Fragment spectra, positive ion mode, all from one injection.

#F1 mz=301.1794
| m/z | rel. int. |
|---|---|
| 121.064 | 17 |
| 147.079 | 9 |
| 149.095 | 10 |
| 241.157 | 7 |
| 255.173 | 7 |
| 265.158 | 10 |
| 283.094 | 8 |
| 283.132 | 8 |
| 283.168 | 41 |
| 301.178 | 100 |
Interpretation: Composition C19H25O3+; not identified further. (p = 1.00). Observed at 0.0 min.
Peak formulas, by exact mass: 301.178: precursor | 283.168: C19H23O2+ (loss of H2O) | 265.158: C19H21O+ (loss of 2 H2O) | 255.173: C18H23O+ (loss of CH2O2) | 241.157: C17H21O+ (loss of C2H4O2) | 149.095: C10H13O+ | 147.079: C10H11O+ | 121.064: C8H9O+

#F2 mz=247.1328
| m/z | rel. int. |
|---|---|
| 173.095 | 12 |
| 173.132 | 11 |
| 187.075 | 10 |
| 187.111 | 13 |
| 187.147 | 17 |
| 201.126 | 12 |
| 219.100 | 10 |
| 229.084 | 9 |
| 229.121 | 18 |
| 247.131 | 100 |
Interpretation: Composition C15H19O3+; not identified further. (p = 1.00). Observed at 0.1 min.
Peak formulas, by exact mass: 247.131: precursor | 229.121: C15H17O2+ (loss of H2O) | 219.100: C13H15O3+ (loss of C2H4) | 201.126: C14H17O+ (loss of CH2O2) | 187.111: C13H15O+ (loss of C2H4O2) | 187.075: C12H11O2+ (loss of C3H8O) | 173.132: C13H17+ (loss of C2H2O3) | 173.095: C12H13O+ (loss of C3H6O2)

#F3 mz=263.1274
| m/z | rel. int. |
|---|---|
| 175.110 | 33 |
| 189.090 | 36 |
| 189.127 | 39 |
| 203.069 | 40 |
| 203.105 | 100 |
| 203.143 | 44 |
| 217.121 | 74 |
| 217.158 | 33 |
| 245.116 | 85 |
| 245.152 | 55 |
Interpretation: No confident match or formula. Observed at 0.2 min.

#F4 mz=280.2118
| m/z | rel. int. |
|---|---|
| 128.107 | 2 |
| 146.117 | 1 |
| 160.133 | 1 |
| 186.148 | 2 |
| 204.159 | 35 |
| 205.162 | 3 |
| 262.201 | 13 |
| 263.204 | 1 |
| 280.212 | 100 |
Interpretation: C13H30NO5+; most likely C13H29NO5 as [M+H]+. No structure assigned. (p = 0.83). Observed at 0.7 min.
Peak formulas, by exact mass: 280.212: precursor | 262.201: C13H28NO4+ (loss of H2O) | 204.159: C10H22NO3+ (loss of C3H8O2) | 186.148: C10H20NO2+ (loss of C3H10O3) | 128.107: C7H14NO+

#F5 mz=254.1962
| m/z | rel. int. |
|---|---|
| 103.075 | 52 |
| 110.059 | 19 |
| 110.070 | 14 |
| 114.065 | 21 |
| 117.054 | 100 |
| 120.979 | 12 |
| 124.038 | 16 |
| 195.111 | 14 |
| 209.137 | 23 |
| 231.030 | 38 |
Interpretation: Composition C11H28NO5+; not identified further. This ion alone may not settle the call. (p = 0.93). Observed at 0.8 min.
Peak formulas, by exact mass: 209.137: C9H21O5+ (loss of C2H7N) | 117.054: C5H9O3+ | 110.059: C6H8NO+ | 103.075: C5H11O2+

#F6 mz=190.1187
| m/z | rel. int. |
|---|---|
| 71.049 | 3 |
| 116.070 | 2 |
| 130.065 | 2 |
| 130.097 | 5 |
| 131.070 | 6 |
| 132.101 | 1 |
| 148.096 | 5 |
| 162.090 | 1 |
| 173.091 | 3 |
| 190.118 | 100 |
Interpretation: C7H16N3O3+; most likely C7H15N3O3 as [M+H]+. No structure assigned. (p = 0.97). Observed at 0.9 min.
Peak formulas, by exact mass: 190.118: precursor | 173.091: C7H13N2O3+ (loss of NH3) | 148.096: C6H14NO3+ (loss of CH2N2) | 131.070: C6H11O3+ (loss of CH5N3) | 130.097: C5H12N3O+ (loss of C2H4O2) | 116.070: C5H10NO2+ (loss of C2H6N2O) | 71.049: C4H7O+
Structure candidates for C7H15N3O3 [M+H]+, most likely first: COC(=O)C(O)CCCNC(=N)N (in silico): 8% | N=C(N)NCCCC(O)CC(=O)O (in silico): 6% | COC(CCCNC(=N)N)C(=O)O (in silico): 3% | something else: 83%

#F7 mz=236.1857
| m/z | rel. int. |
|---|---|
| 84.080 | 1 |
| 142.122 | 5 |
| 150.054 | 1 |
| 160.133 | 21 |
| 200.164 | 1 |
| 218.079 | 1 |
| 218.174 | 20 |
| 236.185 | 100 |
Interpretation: C11H26NO4+; most likely C11H25NO4 as [M+H]+. No structure assigned. (p = 0.97). Observed at 0.9 min.
Peak formulas, by exact mass: 236.185: precursor | 218.174: C11H24NO3+ (loss of H2O) | 200.164: C11H22NO2+ (loss of 2 H2O) | 160.133: C8H18NO2+ (loss of C3H8O2) | 142.122: C8H16NO+ (loss of C3H10O3)

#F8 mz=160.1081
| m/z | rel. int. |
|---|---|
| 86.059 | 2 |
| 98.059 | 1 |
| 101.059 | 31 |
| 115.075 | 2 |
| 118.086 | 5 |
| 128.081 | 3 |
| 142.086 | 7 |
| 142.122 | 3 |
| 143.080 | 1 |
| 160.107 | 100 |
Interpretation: C6H14N3O2+; most likely C6H13N3O2 as [M+H]+. No structure assigned. (p = 0.96). Observed at 0.9 min.
Peak formulas, by exact mass: 160.107: precursor | 128.081: C5H10N3O+ (loss of CH4O) | 118.086: C5H12NO2+ (loss of CH2N2) | 101.059: C5H9O2+ (loss of CH5N3) | 86.059: C4H8NO+ (loss of C2H6N2O)
Structure candidates for C6H13N3O2 [M+H]+, most likely first: Guanidinobutyric acid methyl ester, COC(=O)CCCNC(=N)N: 36% | delta-guanidinovaleric acid, N=C(N)NCCCCC(=O)O: 7% | something else: 57%

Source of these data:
Source given for the study: environmental samples
Instrument: LTQ Orbitrap Elite
Study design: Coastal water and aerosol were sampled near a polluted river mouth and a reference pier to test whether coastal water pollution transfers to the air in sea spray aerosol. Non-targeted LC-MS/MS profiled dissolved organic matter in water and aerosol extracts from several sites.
Material: seawater or river water
Site: Tijuana River
Setting: river water (Tijuana River)
Latitude and longitude as deposited: 32.55 N, 117.08 W
Extract: PPL solid-phase extraction
Method: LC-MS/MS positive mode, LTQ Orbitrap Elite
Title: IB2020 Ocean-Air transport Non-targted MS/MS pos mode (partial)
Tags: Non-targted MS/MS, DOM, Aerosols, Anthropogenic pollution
